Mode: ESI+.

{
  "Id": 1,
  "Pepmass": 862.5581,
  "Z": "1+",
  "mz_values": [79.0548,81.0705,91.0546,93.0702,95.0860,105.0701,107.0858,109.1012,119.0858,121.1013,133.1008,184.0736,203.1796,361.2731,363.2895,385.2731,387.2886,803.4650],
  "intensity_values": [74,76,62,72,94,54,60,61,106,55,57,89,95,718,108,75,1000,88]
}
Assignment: The ion is C48H81NO10P+. Class: Glycerophospholipids. (p = 0.92). tR 6.6 min. Collision energy 25.
Peaks:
- 79.0548 C6H7+
- 81.0705 C6H9+
- 91.0546 C7H7+
- 93.0702 C7H9+
- 95.0860 C7H11+
- 105.0701 C8H9+
- 107.0858 C8H11+
- 109.1012 C8H13+
- 119.0858 C9H11+
- 121.1013 C9H13+
- 133.1008 C10H13+
- 184.0736 C5H15NO4P+
- 203.1796 C15H23+
- 361.2731 C23H37O3+
- 363.2895 C23H39O3+
- 387.2886 C25H39O3+

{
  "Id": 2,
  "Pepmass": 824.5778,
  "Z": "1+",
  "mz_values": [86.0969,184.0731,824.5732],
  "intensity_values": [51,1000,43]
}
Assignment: Lipid PC 38:5;O (C46H82NO9P, [M+H]+); chains and positions are not fixed. (p = 0.92). tR 6.6 min. Collision energy 25.
Peaks:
- 86.0969 C5H12N+
- 184.0731 C5H15NO4P+
- 824.5732 precursor

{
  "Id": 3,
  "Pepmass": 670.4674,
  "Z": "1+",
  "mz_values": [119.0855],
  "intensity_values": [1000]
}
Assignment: Best ion formula, uncertain: C40H64NO7+. (p = 0.77). tR 6.7 min. Collision energy 25.
Peaks:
- 119.0855 C9H11+

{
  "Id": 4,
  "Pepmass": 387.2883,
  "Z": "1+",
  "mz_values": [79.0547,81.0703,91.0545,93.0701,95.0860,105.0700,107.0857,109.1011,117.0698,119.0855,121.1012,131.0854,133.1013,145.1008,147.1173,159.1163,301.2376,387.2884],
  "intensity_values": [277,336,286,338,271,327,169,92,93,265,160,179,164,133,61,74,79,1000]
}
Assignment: The ion is C25H39O3+. (p = 1.00). tR 6.7 min. Collision energy 25.
Peaks:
- 79.0547 C6H7+
- 81.0703 C6H9+
- 91.0545 C7H7+
- 93.0701 C7H9+
- 95.0860 C7H11+
- 105.0700 C8H9+
- 107.0857 C8H11+
- 109.1011 C8H13+
- 117.0698 C9H9+
- 119.0855 C9H11+
- 121.1012 C9H13+
- 131.0854 C10H11+
- 133.1013 C10H13+
- 145.1008 C11H13+
- 147.1173 C11H15+
- 159.1163 C12H15+
- 387.2884 precursor

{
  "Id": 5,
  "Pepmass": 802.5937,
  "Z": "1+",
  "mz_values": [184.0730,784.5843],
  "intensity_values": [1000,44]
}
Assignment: Lipid PC 36:2;O (C44H84NO9P, [M+H]+); chains and positions are not fixed. (p = 0.93). tR 6.8 min. Collision energy 25.
Peaks:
- 184.0730 C5H15NO4P+
- 784.5843 C44H83NO8P+ loss of H2O

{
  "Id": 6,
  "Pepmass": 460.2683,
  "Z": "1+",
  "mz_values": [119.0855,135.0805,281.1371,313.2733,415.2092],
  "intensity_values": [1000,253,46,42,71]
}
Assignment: Unassigned. tR 6.8 min. Collision energy 25.

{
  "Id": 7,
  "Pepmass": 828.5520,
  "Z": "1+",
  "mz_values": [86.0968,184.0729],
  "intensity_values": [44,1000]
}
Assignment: The ion is C46H80NNaO8P+. Class: Glycerophospholipids. Another ion of the same compound would help confirm this. (p = 0.94). tR 6.8 min. Collision energy 25.
Peaks:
- 86.0968 C5H12N+

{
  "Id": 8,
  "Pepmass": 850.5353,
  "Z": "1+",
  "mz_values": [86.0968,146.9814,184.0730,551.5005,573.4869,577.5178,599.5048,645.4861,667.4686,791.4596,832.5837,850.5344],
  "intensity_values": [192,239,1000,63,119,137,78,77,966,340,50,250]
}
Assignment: The ion is C48H78NNaO8P+. Class: Glycerophospholipids. (p = 0.97). tR 6.8 min. Collision energy 25.
Peaks:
- 86.0968 C5H12N+
- 146.9814 C2H5NaO4P+
- 551.5005 C33H68NaO4+
- 850.5344 precursor

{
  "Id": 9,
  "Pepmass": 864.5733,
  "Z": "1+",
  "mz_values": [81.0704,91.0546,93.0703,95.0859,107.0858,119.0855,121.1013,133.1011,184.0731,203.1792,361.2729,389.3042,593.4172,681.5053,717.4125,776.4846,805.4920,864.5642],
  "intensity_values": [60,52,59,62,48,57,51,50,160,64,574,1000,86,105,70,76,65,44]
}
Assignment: Ion C48H83NO10P+, likely [M+H]+ of C48H82NO10P; structure open. Class: Glycerophospholipids. (p = 0.93). tR 6.9 min. Collision energy 25.
Peaks:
- 81.0704 C6H9+
- 91.0546 C7H7+
- 93.0703 C7H9+
- 95.0859 C7H11+
- 107.0858 C8H11+
- 119.0855 C9H11+
- 121.1013 C9H13+
- 133.1011 C10H13+
- 184.0731 C5H15NO4P+
- 203.1792 C15H23+
- 361.2729 C23H37O3+
- 389.3042 C25H41O3+
- 593.4172 C31H62O8P+
- 776.4846 C43H71NO9P+ loss of C5H12O

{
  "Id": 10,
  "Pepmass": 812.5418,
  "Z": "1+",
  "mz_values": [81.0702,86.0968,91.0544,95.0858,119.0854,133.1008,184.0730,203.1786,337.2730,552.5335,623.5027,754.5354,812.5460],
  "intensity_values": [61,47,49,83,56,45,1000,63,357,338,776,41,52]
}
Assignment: The ion is C44H79NO10P+. Class: Glycerophospholipids. (p = 0.92). tR 7.0 min. Collision energy 25.
Peaks:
- 81.0702 C6H9+
- 91.0544 C7H7+
- 95.0858 C7H11+
- 119.0854 C9H11+
- 133.1008 C10H13+
- 184.0730 C5H15NO4P+
- 337.2730 C21H37O3+
- 812.5460 precursor

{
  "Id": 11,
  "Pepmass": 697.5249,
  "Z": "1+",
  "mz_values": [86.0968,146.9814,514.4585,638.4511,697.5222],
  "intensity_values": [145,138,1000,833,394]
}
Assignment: Lipid SM 32:1;O2 (C37H75N2O6P, [M+Na]+); chains and positions are not fixed. (p = 0.97). tR 7.1 min. Collision energy 25.
Peaks:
- 86.0968 C5H12N+
- 146.9814 C2H5NaO4P+
- 514.4585 C32H61NNaO2+ loss of C5H14NO4P
- 638.4511 C34H66NNaO6P+ loss of C3H9N
- 697.5222 precursor

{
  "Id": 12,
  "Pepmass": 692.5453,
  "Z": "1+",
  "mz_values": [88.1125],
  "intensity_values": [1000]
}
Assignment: Best formula C41H73NO7 as [M+H]+; not identified further. tR 7.1 min. Collision energy 25.
Peaks:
- 88.1125 C5H14N+

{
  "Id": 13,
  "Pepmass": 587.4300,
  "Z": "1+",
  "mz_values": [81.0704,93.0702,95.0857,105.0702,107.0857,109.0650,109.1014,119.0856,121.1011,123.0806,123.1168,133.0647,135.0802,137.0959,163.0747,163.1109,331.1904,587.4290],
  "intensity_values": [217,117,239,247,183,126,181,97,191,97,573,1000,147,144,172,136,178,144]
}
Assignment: The ion is C36H59O6+. (p = 0.92). tR 7.1 min. Collision energy 25.
Peaks:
- 81.0704 C6H9+
- 93.0702 C7H9+
- 95.0857 C7H11+
- 105.0702 C8H9+
- 107.0857 C8H11+
- 109.0650 C7H9O+
- 109.1014 C8H13+
- 119.0856 C9H11+
- 121.1011 C9H13+
- 123.0806 C8H11O+
- 123.1168 C9H15+
- 133.0647 C9H9O+
- 135.0802 C9H11O+
- 137.0959 C9H13O+
- 331.1904 C20H27O4+
- 587.4290 precursor

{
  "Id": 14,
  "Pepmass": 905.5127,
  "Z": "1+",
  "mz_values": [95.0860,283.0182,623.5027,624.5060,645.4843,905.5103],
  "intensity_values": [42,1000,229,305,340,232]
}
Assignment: Lipid PI 38:6 (C47H79O13P, [M+Na]+); chains and positions are not fixed. (p = 0.94). tR 7.2 min. Collision energy 25.
Peaks:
- 95.0860 C7H11+
- 283.0182 C6H13NaO9P+
- 905.5103 precursor

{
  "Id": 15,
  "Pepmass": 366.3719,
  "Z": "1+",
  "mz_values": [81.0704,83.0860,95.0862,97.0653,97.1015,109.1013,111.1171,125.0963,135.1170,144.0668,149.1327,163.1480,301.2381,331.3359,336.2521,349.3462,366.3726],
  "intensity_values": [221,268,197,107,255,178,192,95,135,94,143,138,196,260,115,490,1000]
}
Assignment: The ion is C24H48NO+. (p = 1.00). tR 7.2 min. Collision energy 25.
Peaks:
- 81.0704 C6H9+
- 83.0860 C6H11+
- 95.0862 C7H11+
- 97.0653 C6H9O+
- 97.1015 C7H13+
- 109.1013 C8H13+
- 111.1171 C8H15+
- 125.0963 C8H13O+
- 135.1170 C10H15+
- 149.1327 C11H17+
- 163.1480 C12H19+
- 331.3359 C24H43+ loss of H2O + NH3
- 349.3462 C24H45O+ loss of NH3
- 366.3726 precursor

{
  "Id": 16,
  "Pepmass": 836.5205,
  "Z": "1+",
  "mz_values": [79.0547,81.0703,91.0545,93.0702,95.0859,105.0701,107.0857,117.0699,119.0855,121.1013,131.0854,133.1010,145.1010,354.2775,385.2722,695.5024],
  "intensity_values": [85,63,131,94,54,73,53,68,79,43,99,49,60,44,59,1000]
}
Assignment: Fragments are those of a phosphatidylethanolamine. Mass fits PE 44:12, C49H74NO8P, as [M+H]+. Only the total of carbons and double bonds is known. tR 7.2 min. Collision energy 25.
Peaks:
- 79.0547 C6H7+
- 81.0703 C6H9+
- 91.0545 C7H7+
- 93.0702 C7H9+
- 95.0859 C7H11+
- 105.0701 C8H9+
- 107.0857 C8H11+
- 117.0699 C9H9+
- 119.0855 C9H11+
- 121.1013 C9H13+
- 131.0854 C10H11+
- 133.1010 C10H13+
- 145.1010 C11H13+
- 354.2775 C17H41NO4P+
- 385.2722 C18H42O6P+

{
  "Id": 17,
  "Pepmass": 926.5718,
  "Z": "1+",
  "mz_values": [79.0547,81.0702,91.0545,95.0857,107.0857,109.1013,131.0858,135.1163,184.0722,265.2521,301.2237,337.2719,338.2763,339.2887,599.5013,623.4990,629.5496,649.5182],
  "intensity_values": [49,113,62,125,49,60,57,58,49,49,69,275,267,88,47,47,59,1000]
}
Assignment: Fragments are those of a phosphatidylinositol. Mass fits PI 40:7, C49H81O13P, as [M+NH4]+. tR 7.3 min. Collision energy 25.
Peaks:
- 79.0547 C6H7+
- 81.0702 C6H9+
- 91.0545 C7H7+
- 95.0857 C7H11+
- 107.0857 C8H11+
- 109.1013 C8H13+
- 131.0858 C10H11+
- 135.1163 C10H15+
- 265.2521 C18H33O+
- 339.2887 C21H39O3+
- 629.5496 C41H73O4+

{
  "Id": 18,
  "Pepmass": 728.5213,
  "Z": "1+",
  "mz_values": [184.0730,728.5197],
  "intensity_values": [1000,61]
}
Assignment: PC 32:3, C40H74NO8P, [M+H]+; phosphatidylcholine by its class-specific fragments. Sum composition; the individual chains are not resolved. tR 7.4 min. Collision energy 25.
Peaks:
- 184.0730 C5H15NO4P+
- 728.5197 precursor

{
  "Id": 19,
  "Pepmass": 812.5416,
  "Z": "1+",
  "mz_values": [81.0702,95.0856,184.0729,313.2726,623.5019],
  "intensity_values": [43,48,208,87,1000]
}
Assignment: The ion is C44H79NO10P+. Class: Glycerophospholipids. (p = 0.98). tR 7.5 min. Collision energy 25.
Peaks:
- 81.0702 C6H9+
- 95.0856 C7H11+
- 184.0729 C5H15NO4P+

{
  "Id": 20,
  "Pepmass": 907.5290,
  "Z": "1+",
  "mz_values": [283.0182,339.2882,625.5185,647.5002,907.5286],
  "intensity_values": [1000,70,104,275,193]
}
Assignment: Ion C47H81NaO13P+, likely [M+Na]+ of C47H81O13P; structure open. Class: Glycerophospholipids. (p = 0.98). tR 7.6 min. Collision energy 25.
Peaks:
- 283.0182 C6H13NaO9P+
- 339.2882 C19H40NaO3+
- 907.5286 precursor

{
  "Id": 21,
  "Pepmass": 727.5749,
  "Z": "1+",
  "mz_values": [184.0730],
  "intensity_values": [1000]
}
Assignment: Ion C41H80N2O6P+, likely [M+H]+ of C41H79N2O6P; structure open. Class: Sphingolipids. (p = 0.98). tR 7.6 min. Collision energy 25.
Peaks:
- 184.0730 C5H15NO4P+

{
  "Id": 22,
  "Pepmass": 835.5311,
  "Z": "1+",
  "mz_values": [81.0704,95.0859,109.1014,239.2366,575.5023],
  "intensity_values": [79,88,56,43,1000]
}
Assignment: Ion C43H80O13P+, likely [M+H]+ of C43H79O13P; structure open. Class: Glycerophospholipids. (p = 0.98). tR 7.6 min. Collision energy 25.
Peaks:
- 81.0704 C6H9+
- 95.0859 C7H11+
- 109.1014 C8H13+
- 239.2366 C16H31O+
- 575.5023 C37H67O4+

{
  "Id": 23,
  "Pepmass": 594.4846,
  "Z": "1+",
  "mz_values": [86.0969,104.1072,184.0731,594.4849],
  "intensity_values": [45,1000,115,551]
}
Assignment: The ion is C32H69NO6P+. Class: Glycerophospholipids. (p = 1.00). tR 7.6 min. Collision energy 25.
Peaks:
- 86.0969 C5H12N+
- 104.1072 C5H14NO+
- 184.0731 C5H15NO4P+
- 594.4849 precursor

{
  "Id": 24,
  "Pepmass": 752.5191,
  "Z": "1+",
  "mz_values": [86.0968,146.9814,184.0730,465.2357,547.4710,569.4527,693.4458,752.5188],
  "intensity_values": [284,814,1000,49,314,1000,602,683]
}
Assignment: The ion is C40H76NNaO8P+. Class: Glycerophospholipids. (p = 0.99). tR 7.6 min. Collision energy 25.
Peaks:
- 86.0968 C5H12N+
- 146.9814 C2H5NaO4P+
- 693.4458 C37H67NaO8P+ loss of C3H9N
- 752.5188 precursor

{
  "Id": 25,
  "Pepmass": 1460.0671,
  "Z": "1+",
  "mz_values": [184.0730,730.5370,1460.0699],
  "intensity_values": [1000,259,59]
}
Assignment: Lipid PC 32:2 (C40H76NO8P, [2M+H]+); chains and positions are not fixed. Another ion of the same compound would help confirm this. (p = 0.91). tR 7.6 min. Collision energy 25.
Peaks:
- 184.0730 C5H15NO4P+
- 1460.0699 precursor

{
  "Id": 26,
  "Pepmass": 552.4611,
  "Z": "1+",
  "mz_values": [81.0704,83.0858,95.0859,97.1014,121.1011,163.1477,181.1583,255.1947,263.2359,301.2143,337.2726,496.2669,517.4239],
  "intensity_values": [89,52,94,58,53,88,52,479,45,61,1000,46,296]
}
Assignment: DG 12:1_18:2, C33H58O5, [M+NH4]+; diacylglycerol by its class-specific fragments. tR 7.8 min. Collision energy 25.
Peaks:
- 81.0704 C6H9+
- 83.0858 C6H11+
- 95.0859 C7H11+
- 97.1014 C7H13+
- 121.1011 C9H13+
- 163.1477 C12H19+
- 181.1583 C12H21O+
- 517.4239 C33H57O4+ loss of H2O + NH3

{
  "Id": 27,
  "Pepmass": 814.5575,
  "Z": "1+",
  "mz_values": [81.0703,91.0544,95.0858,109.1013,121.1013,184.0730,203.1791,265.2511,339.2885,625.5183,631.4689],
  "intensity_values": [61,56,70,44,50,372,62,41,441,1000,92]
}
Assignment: The ion is C44H81NO10P+. Class: Glycerophospholipids. (p = 0.94). tR 7.9 min. Collision energy 25.
Peaks:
- 81.0703 C6H9+
- 91.0544 C7H7+
- 95.0858 C7H11+
- 109.1013 C8H13+
- 121.1013 C9H13+
- 184.0730 C5H15NO4P+
- 203.1791 C15H23+
- 339.2885 C21H39O3+
- 631.4689 C35H68O7P+ loss of C9H13NO3

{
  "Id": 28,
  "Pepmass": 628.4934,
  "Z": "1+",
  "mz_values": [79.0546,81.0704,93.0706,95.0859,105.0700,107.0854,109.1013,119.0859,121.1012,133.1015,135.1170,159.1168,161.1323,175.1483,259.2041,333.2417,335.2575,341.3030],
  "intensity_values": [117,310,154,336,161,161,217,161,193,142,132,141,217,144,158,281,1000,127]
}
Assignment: Ion C39H66NO5+, likely [M+NH4]+ of C39H62O5; structure open. Class: Glycerolipids. (p = 0.99). tR 7.9 min. Collision energy 25.
Peaks:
- 79.0546 C6H7+
- 81.0704 C6H9+
- 93.0706 C7H9+
- 95.0859 C7H11+
- 105.0700 C8H9+
- 107.0854 C8H11+
- 109.1013 C8H13+
- 119.0859 C9H11+
- 121.1012 C9H13+
- 133.1015 C10H13+
- 135.1170 C10H15+
- 159.1168 C12H15+
- 161.1323 C12H17+
- 175.1483 C13H19+
- 333.2417 C21H33O3+
- 335.2575 C21H35O3+

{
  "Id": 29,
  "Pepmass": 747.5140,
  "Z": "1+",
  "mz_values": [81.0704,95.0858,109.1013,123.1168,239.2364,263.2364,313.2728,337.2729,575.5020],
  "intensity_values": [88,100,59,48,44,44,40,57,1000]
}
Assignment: Ion C40H76O10P+, likely [M+H]+ of C40H75O10P; structure open. Class: Glycerophospholipids. (p = 0.96). tR 7.9 min. Collision energy 25.
Peaks:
- 81.0704 C6H9+
- 95.0858 C7H11+
- 109.1013 C8H13+
- 123.1168 C9H15+
- 239.2364 C16H31O+
- 263.2364 C18H31O+
- 337.2729 C21H37O3+
- 575.5020 C37H67O4+ loss of C3H9O6P

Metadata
Organism: Mus musculus
Instrument: Thermo Q Exactive Plus Orbitrap
Treatment: 24 h fasting then N-acetylcysteine
Time: 3 h NAC
Material: liver
Genotype: wild type
Method: positive mode, reversed phase C18
This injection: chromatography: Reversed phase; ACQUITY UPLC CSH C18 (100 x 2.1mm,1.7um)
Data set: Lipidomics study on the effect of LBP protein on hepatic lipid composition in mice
